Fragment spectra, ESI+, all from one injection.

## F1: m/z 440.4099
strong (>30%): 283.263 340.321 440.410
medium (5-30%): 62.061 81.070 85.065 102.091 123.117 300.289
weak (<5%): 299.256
Likely formula C27H53NO3 ([M+H]+, ion C27H54NO3+). Class: Fatty Acyls. Retention time: 7.3 min.
Chance of each structure for C27H53NO3 [M+H]+: CCCCCCCCCCCCCCCC(=O)OCCN1C(C)(C)CC(O)CC1(C)C (in silico) (20%); something else (80%)
Peaks: 440.410 C27H54NO3+ precursor; 340.321 C21H42NO2+; 300.289 C18H38NO2+; 283.263 C18H35O2+; 123.117 C9H15+; 102.091 C5H12NO+; 85.065 C5H9O+; 81.070 C6H9+; 62.061 C2H8NO+

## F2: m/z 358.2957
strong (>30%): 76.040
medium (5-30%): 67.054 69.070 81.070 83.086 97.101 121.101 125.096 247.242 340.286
Ion formula C20H40NO4+; adduct and structure open. Class: Carboxylic acids and derivatives. Retention time: 7.3 min.
Peaks: 247.242 C18H31+; 125.096 C8H13O+; 121.101 C9H13+; 97.101 C7H13+; 83.086 C6H11+; 81.070 C6H9+; 76.040 C2H6NO2+; 69.070 C5H9+; 67.054 C5H7+

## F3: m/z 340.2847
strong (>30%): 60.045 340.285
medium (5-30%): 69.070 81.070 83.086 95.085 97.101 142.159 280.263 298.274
Ion formula C20H38NO3+; adduct and structure open. Retention time: 7.3 min.
Peaks: 340.285 C20H38NO3+ precursor; 298.274 C18H36NO2+; 280.263 C18H34NO+; 142.159 C9H20N+; 97.101 C7H13+; 95.085 C7H11+; 83.086 C6H11+; 81.070 C6H9+; 69.070 C5H9+; 60.045 C2H6NO+

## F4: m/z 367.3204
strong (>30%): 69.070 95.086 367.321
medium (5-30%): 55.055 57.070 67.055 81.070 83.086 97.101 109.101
Ion formula C23H43O3+; adduct and structure open. Class: Glycerolipids. Retention time: 7.3 min.
Peaks: 367.321 C23H43O3+ precursor; 109.101 C8H13+; 97.101 C7H13+; 95.086 C7H11+; 83.086 C6H11+; 81.070 C6H9+; 69.070 C5H9+; 67.055 C5H7+; 57.070 C4H9+; 55.055 C4H7+

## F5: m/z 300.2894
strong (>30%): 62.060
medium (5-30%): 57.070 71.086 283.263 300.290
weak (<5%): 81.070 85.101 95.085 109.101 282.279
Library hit: Palmitoylethanolamide; C18H37NO2; [M+H]+; CCCCCCCCCCCCCCCC(=O)NCCO. In shorthand, NAE 16:0. Branching and double-bond position are not determined by this spectrum. Retention time: 7.3 min.
Peaks: 300.290 C18H38NO2+ precursor; 283.263 C18H35O2+; 282.279 C18H36NO+; 109.101 C8H13+; 95.085 C7H11+; 85.101 C6H13+; 81.070 C6H9+; 71.086 C5H11+; 62.060 C2H8NO+; 57.070 C4H9+

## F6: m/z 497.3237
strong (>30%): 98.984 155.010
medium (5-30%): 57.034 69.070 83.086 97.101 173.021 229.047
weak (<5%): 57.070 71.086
Lipid LPG O-18:1 (C24H49O8P, [M+H]+); chains and positions are not fixed. Retention time: 7.3 min.
Peaks: 229.047 C6H14O7P+; 173.021 C3H10O6P+; 155.010 C3H8O5P+; 98.984 H4O4P+; 97.101 C7H13+; 83.086 C6H11+; 71.086 C5H11+; 69.070 C5H9+; 57.070 C4H9+; 57.034 C3H5O+

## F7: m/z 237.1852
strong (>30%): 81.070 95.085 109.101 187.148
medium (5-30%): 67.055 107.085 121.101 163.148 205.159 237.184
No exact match. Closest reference: FA 18:3 methyl ester ([M+H]+ 293.2475), shifted by -56.0626 (-C4H8). Ion C15H25O2+, neutral C15H24O2. Reads as C4H8 fewer (shorter chain). The link is tentative. Retention time: 7.3 min.
Peaks: 237.184 C15H25O2+ precursor; 205.159 C14H21O+; 187.148 C14H19+; 163.148 C12H19+; 121.101 C9H13+; 109.101 C8H13+; 107.085 C8H11+; 95.085 C7H11+; 81.070 C6H9+; 67.055 C5H7+

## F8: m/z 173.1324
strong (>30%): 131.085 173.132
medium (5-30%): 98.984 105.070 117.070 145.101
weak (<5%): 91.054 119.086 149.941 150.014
Ion formula C13H17+; adduct and structure open. Retention time: 7.3 min.
Chance of each structure for C13H18O [M+H-H2O]+: 10-tetracyclo[6.4.0.04,12.05,9]dodec-10-enylmethanol, OCC1=CC2C3CCC2C2CCC3C12 (5%); 2,3,4,5,6,7,8,9-octahydro-1H-fluoren-9-ol, OC1C2=C(CCCC2)C2=C1CCCC2 (5%); something else (90%)
Peaks: 173.132 C13H17+ precursor; 145.101 C11H13+; 131.085 C10H11+; 119.086 C9H11+; 117.070 C9H9+; 105.070 C8H9+; 91.054 C7H7+

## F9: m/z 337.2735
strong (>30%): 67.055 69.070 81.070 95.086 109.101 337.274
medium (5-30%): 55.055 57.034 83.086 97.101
Ion formula C21H37O3+; adduct and structure open. Retention time: 7.4 min.
Peaks: 337.274 C21H37O3+ precursor; 109.101 C8H13+; 97.101 C7H13+; 95.086 C7H11+; 83.086 C6H11+; 81.070 C6H9+; 69.070 C5H9+; 67.055 C5H7+; 57.034 C3H5O+; 55.055 C4H7+

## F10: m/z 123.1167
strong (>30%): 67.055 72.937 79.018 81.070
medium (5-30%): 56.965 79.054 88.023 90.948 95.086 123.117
Ion formula C9H15+; adduct and structure open. May be an in-source fragment. Retention time: 7.4 min.
Peaks: 123.117 C9H15+ precursor; 95.086 C7H11+; 81.070 C6H9+; 79.054 C6H7+; 67.055 C5H7+

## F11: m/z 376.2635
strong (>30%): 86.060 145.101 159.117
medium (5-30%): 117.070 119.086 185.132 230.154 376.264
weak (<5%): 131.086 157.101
Best ion formula, uncertain: C26H34NO+. Retention time: 7.4 min.
Peaks: 376.264 C26H34NO+ precursor; 230.154 C15H20NO+; 185.132 C14H17+; 159.117 C12H15+; 157.101 C12H13+; 145.101 C11H13+; 131.086 C10H11+; 119.086 C9H11+; 117.070 C9H9+; 86.060 C4H8NO+

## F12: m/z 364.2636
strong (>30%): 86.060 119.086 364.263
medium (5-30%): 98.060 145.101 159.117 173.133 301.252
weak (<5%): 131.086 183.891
Ion formula C25H34NO+; adduct and structure open. Retention time: 7.4 min.
Peaks: 364.263 C25H34NO+ precursor; 173.133 C13H17+; 159.117 C12H15+; 145.101 C11H13+; 119.086 C9H11+; 98.060 C5H8NO+; 86.060 C4H8NO+

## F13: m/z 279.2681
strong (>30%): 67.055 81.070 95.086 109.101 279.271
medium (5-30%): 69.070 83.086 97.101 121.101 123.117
Ion formula C19H35O+; adduct and structure open. Retention time: 7.4 min.
Peaks: 279.271 C19H35O+ precursor; 123.117 C9H15+; 121.101 C9H13+; 109.101 C8H13+; 97.101 C7H13+; 95.086 C7H11+; 83.086 C6H11+; 81.070 C6H9+; 69.070 C5H9+; 67.055 C5H7+

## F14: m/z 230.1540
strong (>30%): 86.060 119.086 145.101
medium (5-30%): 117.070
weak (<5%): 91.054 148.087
Ion formula C15H20NO+; adduct and structure open. Retention time: 7.4 min.
Peaks: 145.101 C11H13+; 119.086 C9H11+; 117.070 C9H9+; 86.060 C4H8NO+

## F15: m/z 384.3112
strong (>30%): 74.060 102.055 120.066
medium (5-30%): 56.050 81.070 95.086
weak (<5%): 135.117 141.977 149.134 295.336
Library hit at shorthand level: FA 18:1 amide of threonine | C22H41NO4 | [M+H]+. Double-bond position and branching are not determined. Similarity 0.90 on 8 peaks. Retention time: 7.5 min.
Peaks: 135.117 C10H15+; 120.066 C4H10NO3+; 102.055 C4H8NO2+; 95.086 C7H11+; 81.070 C6H9+; 74.060 C3H8NO+; 56.050 C3H6N+

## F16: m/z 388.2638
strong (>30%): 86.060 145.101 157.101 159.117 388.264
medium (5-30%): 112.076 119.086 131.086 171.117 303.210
Ion formula C27H34NO+; adduct and structure open. Retention time: 7.5 min.
Peaks: 388.264 C27H34NO+ precursor; 303.210 C23H27+; 171.117 C13H15+; 159.117 C12H15+; 157.101 C12H13+; 145.101 C11H13+; 131.086 C10H11+; 119.086 C9H11+; 112.076 C6H10NO+; 86.060 C4H8NO+

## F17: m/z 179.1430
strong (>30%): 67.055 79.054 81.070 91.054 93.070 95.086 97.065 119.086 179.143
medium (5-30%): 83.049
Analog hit: FA 18:2 | [M+H-H2O]+ | delta -84.0939 | -C6H12. Ion formula C12H19O+. Retention time: 7.5 min.
Peaks: 179.143 C12H19O+ precursor; 119.086 C9H11+; 97.065 C6H9O+; 95.086 C7H11+; 93.070 C7H9+; 91.054 C7H7+; 83.049 C5H7O+; 81.070 C6H9+; 79.054 C6H7+; 67.055 C5H7+

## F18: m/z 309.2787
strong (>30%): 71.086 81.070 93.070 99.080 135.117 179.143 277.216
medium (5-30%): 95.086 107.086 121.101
Ion formula C20H37O2+; adduct and structure open. Retention time: 7.5 min.
Peaks: 179.143 C12H19O+; 135.117 C10H15+; 121.101 C9H13+; 107.086 C8H11+; 99.080 C6H11O+; 95.086 C7H11+; 93.070 C7H9+; 81.070 C6H9+; 71.086 C5H11+

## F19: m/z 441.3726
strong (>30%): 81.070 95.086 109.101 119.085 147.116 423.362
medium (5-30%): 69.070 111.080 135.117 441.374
Ion formula C30H49O2+; adduct and structure open. Retention time: 7.5 min.
Peaks: 441.374 C30H49O2+ precursor; 423.362 C30H47O+; 147.116 C11H15+; 135.117 C10H15+; 119.085 C9H11+; 111.080 C7H11O+; 109.101 C8H13+; 95.086 C7H11+; 81.070 C6H9+; 69.070 C5H9+

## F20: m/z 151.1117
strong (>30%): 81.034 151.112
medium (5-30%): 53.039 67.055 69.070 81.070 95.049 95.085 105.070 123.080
Ion formula C10H15O+; adduct and structure open. Retention time: 7.6 min.
Peaks: 151.112 C10H15O+ precursor; 123.080 C8H11O+; 105.070 C8H9+; 95.085 C7H11+; 95.049 C6H7O+; 81.070 C6H9+; 81.034 C5H5O+; 69.070 C5H9+; 67.055 C5H7+; 53.039 C4H5+

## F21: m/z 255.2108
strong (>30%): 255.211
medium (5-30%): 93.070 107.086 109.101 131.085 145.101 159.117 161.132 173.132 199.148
Ion formula C19H27+; adduct and structure open. Retention time: 7.6 min.
Peaks: 255.211 C19H27+ precursor; 199.148 C15H19+; 173.132 C13H17+; 161.132 C12H17+; 159.117 C12H15+; 145.101 C11H13+; 131.085 C10H11+; 109.101 C8H13+; 107.086 C8H11+; 93.070 C7H9+

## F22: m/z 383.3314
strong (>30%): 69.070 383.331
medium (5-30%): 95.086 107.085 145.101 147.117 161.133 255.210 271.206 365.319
Ion formula C27H43O+; adduct and structure open. Class: Steroids and steroid derivatives. Retention time: 7.6 min.
Peaks: 383.331 C27H43O+ precursor; 365.319 C27H41+; 271.206 C19H27O+; 255.210 C19H27+; 161.133 C12H17+; 147.117 C11H15+; 145.101 C11H13+; 107.085 C8H11+; 95.086 C7H11+; 69.070 C5H9+

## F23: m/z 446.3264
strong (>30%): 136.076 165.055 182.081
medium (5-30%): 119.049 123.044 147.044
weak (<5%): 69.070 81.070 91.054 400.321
Ion formula C27H44NO4+; adduct and structure open. Class: Carboxylic acids and derivatives. Retention time: 7.6 min.
Peaks: 182.081 C9H12NO3+; 165.055 C9H9O3+; 147.044 C9H7O2+; 136.076 C8H10NO+; 123.044 C7H7O2+; 119.049 C8H7O+

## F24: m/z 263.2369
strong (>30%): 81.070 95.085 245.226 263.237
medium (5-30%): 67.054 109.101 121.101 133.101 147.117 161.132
Ion formula C18H31O+; adduct and structure open. Retention time: 7.6 min.
Peaks: 263.237 C18H31O+ precursor; 245.226 C18H29+; 161.132 C12H17+; 147.117 C11H15+; 133.101 C10H13+; 121.101 C9H13+; 109.101 C8H13+; 95.085 C7H11+; 81.070 C6H9+; 67.054 C5H7+

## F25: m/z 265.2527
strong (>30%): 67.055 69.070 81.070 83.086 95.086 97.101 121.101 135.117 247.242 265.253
Ion formula C18H33O+; adduct and structure open. Class: Fatty Acyls. Retention time: 7.8 min.
Peaks: 265.253 C18H33O+ precursor; 247.242 C18H31+; 135.117 C10H15+; 121.101 C9H13+; 97.101 C7H13+; 95.086 C7H11+; 83.086 C6H11+; 81.070 C6H9+; 69.070 C5H9+; 67.055 C5H7+

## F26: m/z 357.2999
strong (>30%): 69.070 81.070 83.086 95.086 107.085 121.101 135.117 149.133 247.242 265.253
[M+H]+ of MG 18:1, C21H40O4; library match, given at the level the spectrum supports. Retention time: 7.9 min.
Peaks: 265.253 C18H33O+; 247.242 C18H31+; 149.133 C11H17+; 135.117 C10H15+; 121.101 C9H13+; 107.085 C8H11+; 95.086 C7H11+; 83.086 C6H11+; 81.070 C6H9+; 69.070 C5H9+

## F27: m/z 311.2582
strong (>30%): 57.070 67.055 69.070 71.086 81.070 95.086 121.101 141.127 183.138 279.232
Ion formula C19H35O3+; adduct and structure open. Retention time: 7.9 min.
Peaks: 279.232 C18H31O2+; 183.138 C11H19O2+; 141.127 C9H17O+; 121.101 C9H13+; 95.086 C7H11+; 81.070 C6H9+; 71.086 C5H11+; 69.070 C5H9+; 67.055 C5H7+; 57.070 C4H9+

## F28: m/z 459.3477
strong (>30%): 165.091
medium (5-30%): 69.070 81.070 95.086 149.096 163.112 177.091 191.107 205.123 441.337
Ion formula C29H47O4+; adduct and structure open. Retention time: 7.9 min.
Peaks: 441.337 C29H45O3+; 205.123 C13H17O2+; 191.107 C12H15O2+; 177.091 C11H13O2+; 165.091 C10H13O2+; 163.112 C11H15O+; 149.096 C10H13O+; 95.086 C7H11+; 81.070 C6H9+; 69.070 C5H9+

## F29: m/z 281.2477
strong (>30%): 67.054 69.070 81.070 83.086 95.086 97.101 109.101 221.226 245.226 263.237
Ion formula C18H33O2+; adduct and structure open. Class: Fatty Acyls. Retention time: 7.9 min.
Peaks: 263.237 C18H31O+; 245.226 C18H29+; 221.226 C16H29+; 109.101 C8H13+; 97.101 C7H13+; 95.086 C7H11+; 83.086 C6H11+; 81.070 C6H9+; 69.070 C5H9+; 67.054 C5H7+

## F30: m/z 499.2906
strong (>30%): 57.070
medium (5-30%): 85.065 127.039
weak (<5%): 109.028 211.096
Ion formula C26H43O9+; adduct and structure open. Retention time: 7.9 min.
Chance of each structure: CC(C)(C)C(=O)OCC(O)C1OC(OC(=O)C(C)(C)C)C(OC(=O)C(C)(C)C)C1OC(=O)C(C)(C)C as [M+H-H2O]+ (18%); CCC(C)C(=O)OCC1OC(O)C(OC(=O)C(C)CC)C(OC(=O)C(C)CC)C1OC(=O)C(C)CC as [M+H-H2O]+ (10%); CC(C)(C)C(=O)OCC1OC(O)C(OC(=O)C(C)(C)C)C(OC(=O)C(C)(C)C)C1OC(=O)C(C)(C)C as [M+H-H2O]+ (10%); CC(C)(C)C(=O)OCC1OC=C(OC(=O)C(C)(C)C)C(OC(=O)C(C)(C)C)C1OC(=O)C(C)(C)C as [M+H]+ (9%); CC(C)(C)C(=O)OCC(O)C(OC(=O)C(C)(C)C)C(OC(=O)C(C)(C)C)C(C=O)OC(=O)C(C)(C)C as [M+H-H2O]+ (5%); something else (48%)
Peaks: 127.039 C6H7O3+; 109.028 C6H5O2+; 85.065 C5H9O+; 57.070 C4H9+

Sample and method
Source given for the study: environmental samples
Mass spectrometer: Q Exactive
Method: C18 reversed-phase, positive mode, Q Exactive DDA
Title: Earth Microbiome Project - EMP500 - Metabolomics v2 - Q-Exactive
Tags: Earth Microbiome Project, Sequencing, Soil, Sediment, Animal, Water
